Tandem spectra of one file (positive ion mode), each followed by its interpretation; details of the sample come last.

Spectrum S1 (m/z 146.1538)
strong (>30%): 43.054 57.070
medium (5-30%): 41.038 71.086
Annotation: Composition C8H20NO+; not identified further. Class: Organonitrogen compounds. Observed at 4.9 min.
Peaks: 71.086: C5H11+ (loss of C3H9NO); 57.070: C4H9+ (loss of C4H11NO); 43.054: C3H7+; 41.038: C3H5+

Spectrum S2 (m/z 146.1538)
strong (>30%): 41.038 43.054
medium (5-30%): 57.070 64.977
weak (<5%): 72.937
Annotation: Composition C8H20NO+; not identified further. Observed at 4.9 min.
Peaks: 57.070: C4H9+ (loss of C4H11NO); 43.054: C3H7+; 41.038: C3H5+

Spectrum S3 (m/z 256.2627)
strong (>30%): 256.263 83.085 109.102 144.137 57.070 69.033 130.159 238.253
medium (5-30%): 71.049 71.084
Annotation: Likely formula C16H33NO ([M+H]+, ion C16H34NO+). Observed at 4.9 min.
Peaks: 256.263: precursor; 238.253: C16H32N+ (loss of H2O); 130.159: C8H20N+; 109.102: C8H13+; 83.085: C6H11+; 71.084: C5H11+; 71.049: C4H7O+; 69.033: C4H5O+; 57.070: C4H9+
Candidates for C16H33NO [M+H]+, with the chance of each: 0.19 8-(octylamino)octanal, CCCCCCCCNCCCCCCCC=O; 0.81 other

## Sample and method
Acquired on: 6540 Q-TOF LC/MS
Run type: blank
Project: Phaeobacter and mutant time series 17 and 72 hours
